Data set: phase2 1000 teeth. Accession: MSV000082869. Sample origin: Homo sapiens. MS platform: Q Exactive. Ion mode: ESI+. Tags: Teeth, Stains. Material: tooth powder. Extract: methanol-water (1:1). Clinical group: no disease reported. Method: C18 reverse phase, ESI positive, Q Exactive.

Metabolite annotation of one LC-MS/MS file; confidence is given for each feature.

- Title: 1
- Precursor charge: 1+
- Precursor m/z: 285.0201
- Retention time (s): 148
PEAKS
1) 86.0964 (int. 0.028)
2) 92.0493 (int. 0.045) C6H6N+ (*c1ccc(N)cc1)
3) 108.0443 (int. 0.344) C6H6NO+ loss of C4H4ClN3OS
4) 110.0602 (int. 0.031) C6H8NO+ loss of C4H2ClN3OS
5) 130.0168 (int. 0.033) C4H5ClN3+ (*Nc1ccc(Cl)nn1)
6) 156.0113 (int. 1.000) C6H6NO2S+ (*S(=O)(=O)c1ccc(N)cc1)
7) 285.0203 (int. 0.201) C10H10ClN4O2S+ (precursor)
$$$$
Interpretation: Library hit: Sulfachloropyridazine; C10H9ClN4O2S; [M+H]+; Nc1ccc(S(=O)(=O)Nc2ccc(Cl)nn2)cc1. No standard was run, so an isomer is possible.

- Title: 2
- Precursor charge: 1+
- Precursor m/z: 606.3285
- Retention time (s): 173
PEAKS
1) 116.0705 (int. 0.500) C5H10NO2+
2) 120.0807 (int. 1.000) C8H10N+
3) 169.1335 (int. 0.540) C9H17N2O+
4) 197.1286 (int. 0.707) C10H17N2O2+
5) 217.1335 (int. 0.845) C13H17N2O+
6) 245.1285 (int. 0.754) C14H17N2O2+
7) 263.1389 (int. 0.390) C14H19N2O3+
8) 344.1962 (int. 0.396) C19H26N3O3+
9) 392.1965 (int. 0.397) C23H26N3O3+
10) 491.2667 (int. 0.368)
$$$$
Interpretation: Likely formula C33H43N5O6 ([M+H]+, ion C33H44N5O6+).
Candidates for C33H43N5O6 [M+H]+, with the chance of each: CC(C)C(N)C(=O)N1CCCC1C(=O)NC(Cc1ccccc1)C(=O)NC(Cc1ccccc1)C(=O)N1CCCC1C(=O)O (in silico): 22% | none of these: 78%

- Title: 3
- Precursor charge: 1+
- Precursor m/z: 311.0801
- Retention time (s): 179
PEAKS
1) 92.0495 (int. 0.035) C6H6N+ (*c1ccc(N)cc1)
2) 101.0596 (int. 0.034)
3) 108.0444 (int. 0.221) C6H6NO+
4) 155.0691 (int. 0.034)
5) 156.0114 (int. 0.484) C6H6NO2S+ (*S(=O)(=O)c1ccc(N)cc1)
6) 156.0768 (int. 0.524) C6H10N3O2+ (*Nc1cc(OC)nc(OC)n1)
7) 173.0583 (int. 0.026)
8) 218.0233 (int. 0.082) C6H8N3O4S+ (*S(=O)(=O)Nc1cc(OC)nc(OC)n1)
9) 245.1034 (int. 0.157) C12H13N4O2+ loss of H2O2S
10) 311.0803 (int. 1.000) C12H15N4O4S+ (precursor)
$$$$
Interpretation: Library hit: Sulfadimethoxine; C12H14N4O4S; [M+H]+; c1cc(N)ccc1S(=O)(=O)Nc1cc(OC)nc(OC)n1.

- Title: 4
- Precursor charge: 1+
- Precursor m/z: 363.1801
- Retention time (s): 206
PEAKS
1) 90.9767 (int. 0.398)
2) 158.9639 (int. 0.192)
3) 179.1068 (int. 0.086) C11H15O2+ loss of C9H12O4
4) 226.9514 (int. 0.081)
5) 233.0809 (int. 0.088) C13H13O4+ loss of C7H14O2
6) 275.1271 (int. 0.118) C16H19O4+ loss of C4H8O2
7) 299.1639 (int. 0.083) C19H23O3+ loss of CH2O2 + H2O
8) 303.1226 (int. 0.126) C17H19O5+ loss of C3H8O
9) 317.1746 (int. 1.000) C19H25O4+ loss of CH2O2
10) 345.1711 (int. 0.117)
$$$$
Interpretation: Likely formula C20H26O6 ([M+H]+, ion C20H27O6+).

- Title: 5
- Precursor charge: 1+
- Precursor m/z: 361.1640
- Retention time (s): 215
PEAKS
1) 203.1064 (int. 0.199) C13H15O2+ loss of C7H10O4
2) 205.0494 (int. 0.243) C11H9O4+ loss of C9H16O2
3) 220.1088 (int. 0.338) C13H16O3+•
4) 221.1174 (int. 0.257) C13H17O3+ loss of C7H8O3
5) 245.1175 (int. 0.302) C15H17O3+ loss of C5H8O3
6) 255.1010 (int. 0.426) C16H15O3+ loss of C4H10O3
7) 273.1118 (int. 1.000) C16H17O4+ loss of C4H8O2
8) 315.1584 (int. 0.434) C19H23O4+ loss of CH2O2
9) 319.1176 (int. 0.292) C17H19O6+ loss of C3H6
10) 361.1588 (int. 0.220)
$$$$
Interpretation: Likely formula C20H24O6 ([M+H]+, ion C20H25O6+).

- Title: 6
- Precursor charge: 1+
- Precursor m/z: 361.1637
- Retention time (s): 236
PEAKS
1) 193.0858 (int. 1.000) C11H13O3+ loss of C9H12O3
2) 203.1065 (int. 0.107) C13H15O2+ loss of C7H10O4
3) 231.1011 (int. 0.105) C14H15O3+ loss of C6H10O3
4) 235.0963 (int. 0.181) C13H15O4+ loss of C7H10O2
5) 259.0961 (int. 0.309) C15H15O4+ loss of C5H10O2
6) 273.1479 (int. 0.368) C17H21O3+ loss of C3H4O3
7) 277.1068 (int. 0.111) C15H17O5+ loss of C5H8O
8) 301.1420 (int. 0.120)
9) 319.1536 (int. 0.690) C18H23O5+ loss of C2H2O
10) 361.1641 (int. 0.461) C20H25O6+ (precursor)
$$$$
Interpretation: Ion formula C20H25O6+; adduct and structure open.

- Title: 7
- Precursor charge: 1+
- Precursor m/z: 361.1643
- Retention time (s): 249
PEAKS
1) 113.0597 (int. 0.203) C6H9O2+
2) 181.0859 (int. 0.107) C10H13O3+ loss of C10H12O3
3) 219.1016 (int. 0.245) C13H15O3+ loss of C7H10O3
4) 233.0807 (int. 0.365) C13H13O4+ loss of C7H12O2
5) 235.0964 (int. 0.320) C13H15O4+ loss of C7H10O2
6) 245.1172 (int. 0.128) C15H17O3+ loss of C5H8O3
7) 247.0963 (int. 0.456) C14H15O4+ loss of C6H10O2
8) 249.1120 (int. 0.101) C14H17O4+ loss of C6H8O2
9) 273.1119 (int. 0.106) C16H17O4+ loss of C4H8O2
10) 361.1646 (int. 1.000) C20H25O6+ (precursor)
$$$$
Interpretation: Ion formula C20H25O6+; adduct and structure open.

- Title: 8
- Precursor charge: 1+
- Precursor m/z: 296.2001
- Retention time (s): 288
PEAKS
1) 159.0678 (int. 0.035)
2) 160.0758 (int. 0.008)
3) 168.0808 (int. 0.011)
4) 172.0750 (int. 0.010)
5) 184.0755 (int. 0.117) C12H10NO+ loss of C8H16
6) 185.0834 (int. 0.361) C12H11NO+•
7) 198.0910 (int. 0.009)
8) 296.2003 (int. 1.000) C20H26NO+ (precursor)
$$$$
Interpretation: Precursor ion composition C20H26NO+; no structure assigned.

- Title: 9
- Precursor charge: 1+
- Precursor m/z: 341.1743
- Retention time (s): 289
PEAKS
1) 229.0859 (int. 0.028)
2) 284.1037 (int. 0.026)
3) 298.1193 (int. 0.540) C18H18O4+•
4) 299.1271 (int. 1.000) C18H19O4+ loss of C3H6
5) 313.1790 (int. 0.057) C20H25O3+ loss of CO
6) 341.1745 (int. 0.238) C21H25O4+ (precursor)
$$$$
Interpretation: Ion formula C21H25O4+; adduct and structure open.

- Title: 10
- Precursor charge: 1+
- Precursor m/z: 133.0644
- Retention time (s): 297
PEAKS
1) 79.0544 (int. 0.138) C6H7+ loss of C3H2O
2) 88.0214 (int. 0.029)
3) 95.0490 (int. 0.017)
4) 103.0542 (int. 0.065) C8H7+ loss of CH2O
5) 105.0699 (int. 0.490) C8H9+ loss of CO
6) 123.0804 (int. 0.220)
7) 133.0649 (int. 1.000) C9H9O+ (precursor)
$$$$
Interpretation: Ion formula C9H9O+; adduct and structure open.

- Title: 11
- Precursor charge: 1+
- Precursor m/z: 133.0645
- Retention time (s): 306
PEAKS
1) 79.0544 (int. 0.138) C6H7+ loss of C3H2O
2) 91.0543 (int. 0.010)
3) 95.0491 (int. 0.012)
4) 103.0542 (int. 0.054) C8H7+ loss of CH2O
5) 105.0699 (int. 0.477) C8H9+ loss of CO
6) 123.0804 (int. 0.231)
7) 133.0648 (int. 1.000) C9H9O+ (precursor)
$$$$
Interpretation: Ion formula C9H9O+; adduct and structure open. Class: Benzene and substituted derivatives.

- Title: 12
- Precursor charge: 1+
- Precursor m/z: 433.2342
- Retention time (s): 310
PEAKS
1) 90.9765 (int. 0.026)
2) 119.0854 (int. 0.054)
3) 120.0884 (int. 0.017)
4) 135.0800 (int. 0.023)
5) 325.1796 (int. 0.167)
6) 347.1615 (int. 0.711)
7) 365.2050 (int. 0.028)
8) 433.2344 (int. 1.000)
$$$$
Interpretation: Not annotated.

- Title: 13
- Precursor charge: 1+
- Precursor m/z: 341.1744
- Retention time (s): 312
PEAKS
1) 175.0753 (int. 0.089) C11H11O2+ loss of C10H14O2
2) 229.0860 (int. 0.145) C14H13O3+ loss of C7H12O
3) 263.0918 (int. 0.082)
4) 271.1332 (int. 0.089) C17H19O3+ loss of C4H6O
5) 296.2934 (int. 0.075)
6) 299.1278 (int. 0.181) C18H19O4+ loss of C3H6
7) 313.1789 (int. 0.378) C20H25O3+ loss of CO
8) 324.3255 (int. 0.081)
9) 326.1490 (int. 0.060)
10) 341.1737 (int. 1.000) C21H25O4+ (precursor)
$$$$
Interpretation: Ion formula C21H25O4+; adduct and structure open.

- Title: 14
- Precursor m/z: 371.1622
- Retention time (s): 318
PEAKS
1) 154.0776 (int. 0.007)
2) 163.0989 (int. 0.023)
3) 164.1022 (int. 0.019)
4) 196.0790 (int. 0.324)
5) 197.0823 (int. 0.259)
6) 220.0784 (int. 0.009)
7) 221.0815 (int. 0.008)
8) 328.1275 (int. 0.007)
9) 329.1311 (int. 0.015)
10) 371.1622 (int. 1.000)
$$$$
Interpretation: Not annotated.

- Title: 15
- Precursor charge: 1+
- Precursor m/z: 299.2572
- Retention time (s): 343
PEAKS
1) 81.0700 (int. 0.764) C6H9+
2) 83.0856 (int. 1.000) C6H11+
3) 85.1012 (int. 0.540) C6H13+
4) 95.0854 (int. 0.755) C7H11+
5) 97.1012 (int. 0.972) C7H13+
6) 109.1012 (int. 0.442) C8H13+ loss of C10H22O3
7) 111.1167 (int. 0.553) C8H15+ loss of C10H20O3
8) 113.0961 (int. 0.518) C7H13O+ loss of C11H22O2
9) 215.1068 (int. 0.509)
10) 299.2581 (int. 0.777) C18H35O3+ (precursor)
$$$$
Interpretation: Ion formula C18H35O3+; adduct and structure open.

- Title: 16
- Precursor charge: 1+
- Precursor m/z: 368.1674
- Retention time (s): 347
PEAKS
1) 161.0836 (int. 0.006)
2) 194.0629 (int. 0.017) C10H12NOS+ loss of C12H14O
3) 218.0632 (int. 0.101) C12H12NOS+ loss of C10H14O
4) 219.0706 (int. 0.028) C12H13NOS+•
5) 310.0883 (int. 0.018) C18H16NO2S+ loss of C4H10
6) 325.1125 (int. 0.181) C19H19NO2S+•
7) 335.1870 (int. 0.023) C22H25NO2+•
8) 338.1192 (int. 0.014)
9) 353.1441 (int. 0.060) C21H23NO2S+•
10) 368.1674 (int. 1.000) C22H26NO2S+ (precursor)
$$$$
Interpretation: Likely formula C22H25NO2S ([M+H]+, ion C22H26NO2S+).

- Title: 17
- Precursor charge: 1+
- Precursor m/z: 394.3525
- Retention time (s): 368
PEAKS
1) 85.1012 (int. 0.166) C6H13+
2) 89.0597 (int. 1.000)
3) 97.1014 (int. 0.033)
4) 107.0701 (int. 0.058) C4H11O3+
5) 133.0859 (int. 0.438)
6) 151.0961 (int. 0.065) C6H15O4+
7) 177.1120 (int. 0.130)
8) 195.1226 (int. 0.497) C8H19O5+ loss of C13H29N
9) 377.3263 (int. 0.539) C21H45O5+ loss of NH3
$$$$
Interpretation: Likely formula C21H44O5 ([M+NH4]+, ion C21H48NO5+).
Candidates for C21H44O5 [M+NH4]+, with the chance of each: 2-[2-[2-(2-tridecoxyethoxy)ethoxy]ethoxy]ethanol, CCCCCCCCCCCCCOCCOCCOCCOCCO: 39% | 2-[2-[2-[2-(11-methyldodecoxy)ethoxy]ethoxy]ethoxy]ethanol, CC(C)CCCCCCCCCCOCCOCCOCCOCCO: 11% | CCCCCCCCCC(C)CCOCCOCCOCCOCCO (in silico): 3% | none of these: 47%

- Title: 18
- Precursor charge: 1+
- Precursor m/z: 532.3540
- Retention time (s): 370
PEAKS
1) 89.0598 (int. 0.078)
2) 133.0858 (int. 0.054)
3) 263.0461 (int. 0.188) C13H12O4P+
4) 319.1088 (int. 0.404) C17H20O4P+
5) 375.1718 (int. 1.000) C21H28O4P+ loss of C10H23N
6) 431.2343 (int. 0.454) C25H36O4P+ loss of C6H15N
7) 435.3662 (int. 0.076)
8) 487.2966 (int. 0.325) C29H44O4P+ loss of C2H7N
9) 532.3543 (int. 0.299) C31H51NO4P+ (precursor)
$$$$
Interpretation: C31H51NO4P+ fits the precursor and fragments; [M+H]+ of C31H50NO4P. Structure not assigned.

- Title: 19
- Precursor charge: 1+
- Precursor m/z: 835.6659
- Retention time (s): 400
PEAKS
1) 86.0947 (int. 0.392)
2) 86.1006 (int. 0.091)
3) 146.9793 (int. 0.392)
4) 612.6073 (int. 0.049)
5) 652.6003 (int. 1.000)
6) 776.5925 (int. 0.826) C44H84NNaO6P+ loss of C3H9N
7) 835.6683 (int. 0.386) C47H93N2NaO6P+ (precursor)
$$$$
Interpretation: Lipid SM 42:2;O2 (C47H93N2O6P, [M+Na]+); chains and positions are not fixed.

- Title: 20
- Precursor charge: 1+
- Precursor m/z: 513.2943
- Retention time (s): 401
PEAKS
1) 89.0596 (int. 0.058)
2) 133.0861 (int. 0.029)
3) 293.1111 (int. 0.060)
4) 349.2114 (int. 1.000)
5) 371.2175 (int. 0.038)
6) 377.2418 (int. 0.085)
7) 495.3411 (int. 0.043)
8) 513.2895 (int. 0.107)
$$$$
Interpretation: Unassigned.

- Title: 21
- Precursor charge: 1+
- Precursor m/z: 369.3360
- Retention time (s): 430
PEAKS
1) 95.0855 (int. 0.849) C7H11+
2) 97.1013 (int. 0.469) C7H13+
3) 99.0802 (int. 0.606) C6H11O+
4) 109.1011 (int. 1.000) C8H13+
5) 123.1169 (int. 0.523) C9H15+
6) 127.1116 (int. 0.873) C8H15O+
7) 169.1218 (int. 0.923) C10H17O2+
8) 261.2575 (int. 0.848)
9) 279.2682 (int. 0.576) C19H35O+ loss of C4H10O2
10) 309.3149 (int. 0.701) C21H41O+ loss of C2H4O2
$$$$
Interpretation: Best ion formula, uncertain: C23H45O3+.

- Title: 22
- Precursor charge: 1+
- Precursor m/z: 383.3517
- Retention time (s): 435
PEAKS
1) 95.0855 (int. 0.573) C7H11+
2) 99.0803 (int. 0.422) C6H11O+
3) 109.1012 (int. 1.000) C8H13+
4) 111.0803 (int. 0.398) C7H11O+
5) 123.1166 (int. 0.357) C9H15+
6) 127.1118 (int. 0.522) C8H15O+
7) 169.1221 (int. 0.739) C10H17O2+
8) 275.2732 (int. 0.409)
9) 293.2829 (int. 0.453) C20H37O+ loss of C4H10O2
10) 323.3303 (int. 0.495) C22H43O+ loss of C2H4O2
$$$$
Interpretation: Likely formula C24H46O3 ([M+H]+, ion C24H47O3+).

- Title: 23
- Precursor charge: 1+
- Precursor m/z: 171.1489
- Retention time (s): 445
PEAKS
1) 83.0857 (int. 0.100) C6H11+ loss of C3H8N2O
2) 89.0710 (int. 0.646) C3H9N2O+ loss of C6H10
3) 171.1491 (int. 1.000) C9H19N2O+ (precursor)
$$$$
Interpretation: Likely formula C9H18N2O ([M+H]+, ion C9H19N2O+).
Candidates for C9H18N2O [M+H]+, with the chance of each: 2-amino-N-cyclohexylpropanamide, CC(N)C(=O)NC1CCCCC1: 8% | 2-(methylamino)-N-(1-methylcyclopentyl)acetamide, CNCC(=O)NC1(C)CCCC1: 4% | 1-Cyclohexyl-3-ethylurea, CCNC(=O)NC1CCCCC1: 4% | none of these: 84%

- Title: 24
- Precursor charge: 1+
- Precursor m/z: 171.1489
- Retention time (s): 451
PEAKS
1) 83.0857 (int. 0.104) C6H11+ loss of C3H8N2O
2) 89.0710 (int. 0.634) C3H9N2O+ loss of C6H10
3) 125.0960 (int. 0.058) C8H13O+ loss of CH6N2
4) 171.1491 (int. 1.000) C9H19N2O+ (precursor)
$$$$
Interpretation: Likely formula C9H18N2O ([M+H]+, ion C9H19N2O+).

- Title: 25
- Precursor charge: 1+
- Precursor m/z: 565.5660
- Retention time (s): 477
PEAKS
1) 281.2946 (int. 0.321) C18H37N2+
2) 282.2788 (int. 1.000) C18H36NO+
3) 299.3051 (int. 0.243) C18H39N2O+
4) 309.3257 (int. 0.308) C20H41N2+
5) 310.3097 (int. 0.965) C20H40NO+
6) 327.3367 (int. 0.198) C20H43N2O+
7) 565.5659 (int. 0.170) C36H73N2O2+ (precursor)
$$$$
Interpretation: Ion formula C36H73N2O2+; adduct and structure open.

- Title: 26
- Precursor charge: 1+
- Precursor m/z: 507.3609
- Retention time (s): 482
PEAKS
1) 86.0965 (int. 1.000) C5H12N+
2) 166.0320 (int. 0.037)
3) 282.3158 (int. 0.027)
4) 308.3305 (int. 0.623) C21H42N+ loss of C8H9NO3S
5) 362.2511 (int. 0.545) C22H36NOS+ loss of C7H15NO2
6) 394.2773 (int. 0.528) C23H40NO2S+ loss of C6H11NO
7) 507.3610 (int. 0.429) C29H51N2O3S+ (precursor)
$$$$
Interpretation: Formula C29H50N2O3S ([M+H]+), rings plus double bonds: 6. No structure assigned.

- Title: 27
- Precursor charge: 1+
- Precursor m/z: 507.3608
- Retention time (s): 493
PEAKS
1) 86.0965 (int. 1.000) C5H12N+
2) 166.0320 (int. 0.036)
3) 250.2525 (int. 0.056) C17H32N+
4) 251.2560 (int. 0.072)
5) 308.3305 (int. 0.622) C21H42N+ loss of C8H9NO3S
6) 362.2512 (int. 0.579) C22H36NOS+ loss of C7H15NO2
7) 394.2774 (int. 0.456) C23H40NO2S+ loss of C6H11NO
8) 507.3607 (int. 0.337) C29H51N2O3S+ (precursor)
$$$$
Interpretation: Ion C29H51N2O3S+; neutral C29H50N2O3S, RDBE 6; structure open.

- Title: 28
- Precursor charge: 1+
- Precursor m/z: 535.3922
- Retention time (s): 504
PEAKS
1) 86.0965 (int. 1.000) C5H12N+
2) 166.0320 (int. 0.049) C8H8NOS+
3) 336.3621 (int. 0.581) C23H46N+ loss of C8H9NO3S
4) 390.2824 (int. 0.621) C24H40NOS+ loss of C7H15NO2
5) 422.3084 (int. 0.405) C25H44NO2S+ loss of C6H11NO
6) 535.3925 (int. 0.350) C31H55N2O3S+ (precursor)
$$$$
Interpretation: Formula C31H54N2O3S ([M+H]+), rings plus double bonds: 6. No structure assigned.

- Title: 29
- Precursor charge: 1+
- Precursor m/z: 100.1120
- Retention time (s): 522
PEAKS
1) 79.8847 (int. 0.018)
2) 82.0655 (int. 0.019)
3) 83.0603 (int. 0.030)
4) 83.0857 (int. 0.335) C6H11+ loss of NH3
5) 100.1121 (int. 1.000) C6H14N+ (precursor)
$$$$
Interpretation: Ion formula C6H14N+; adduct and structure open.

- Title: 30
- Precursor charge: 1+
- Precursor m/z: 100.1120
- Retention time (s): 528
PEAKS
1) 83.0605 (int. 0.023)
2) 83.0857 (int. 0.267) C6H11+ loss of NH3
3) 100.1121 (int. 1.000) C6H14N+ (precursor)
$$$$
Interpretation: Ion formula C6H14N+; adduct and structure open.

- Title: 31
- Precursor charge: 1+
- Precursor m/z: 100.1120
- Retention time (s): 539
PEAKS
1) 82.0659 (int. 0.015)
2) 83.0856 (int. 0.292) C6H11+ loss of NH3
3) 100.1121 (int. 1.000) C6H14N+ (precursor)
$$$$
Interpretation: Ion formula C6H14N+; adduct and structure open.

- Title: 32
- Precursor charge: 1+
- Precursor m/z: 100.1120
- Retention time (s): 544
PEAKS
1) 82.0653 (int. 0.018)
2) 83.0602 (int. 0.017)
3) 83.0856 (int. 0.290) C6H11+ loss of NH3
4) 90.9015 (int. 0.017)
5) 100.1121 (int. 1.000) C6H14N+ (precursor)
$$$$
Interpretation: Ion formula C6H14N+; adduct and structure open.

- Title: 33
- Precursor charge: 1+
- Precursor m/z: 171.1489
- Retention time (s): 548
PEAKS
1) 83.0856 (int. 0.101) C6H11+ loss of C3H8N2O
2) 89.0709 (int. 0.604) C3H9N2O+ loss of C6H10
3) 167.1249 (int. 0.012)
4) 171.1490 (int. 1.000) C9H19N2O+ (precursor)
$$$$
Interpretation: Likely formula C9H18N2O ([M+H]+, ion C9H19N2O+).

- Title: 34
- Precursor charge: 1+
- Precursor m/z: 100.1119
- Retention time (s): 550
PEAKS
1) 82.0650 (int. 0.016)
2) 83.0602 (int. 0.017)
3) 83.0856 (int. 0.291) C6H11+ loss of NH3
4) 100.1120 (int. 1.000) C6H14N+ (precursor)
$$$$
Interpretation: Ion formula C6H14N+; adduct and structure open.

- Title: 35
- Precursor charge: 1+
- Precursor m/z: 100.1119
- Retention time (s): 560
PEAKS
1) 83.0602 (int. 0.020)
2) 83.0856 (int. 0.251) C6H11+ loss of NH3
3) 100.1120 (int. 1.000) C6H14N+ (precursor)
$$$$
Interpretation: Ion formula C6H14N+; adduct and structure open.

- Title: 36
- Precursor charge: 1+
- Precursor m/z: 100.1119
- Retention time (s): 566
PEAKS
1) 82.0649 (int. 0.024)
2) 83.0605 (int. 0.022)
3) 83.0856 (int. 0.329) C6H11+ loss of NH3
4) 100.1120 (int. 1.000) C6H14N+ (precursor)
$$$$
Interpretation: Ion formula C6H14N+; adduct and structure open.

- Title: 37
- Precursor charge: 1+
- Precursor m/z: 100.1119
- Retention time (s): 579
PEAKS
1) 83.0604 (int. 0.015)
2) 83.0857 (int. 0.289) C6H11+ loss of NH3
3) 100.1120 (int. 1.000) C6H14N+ (precursor)
$$$$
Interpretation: Ion formula C6H14N+; adduct and structure open.
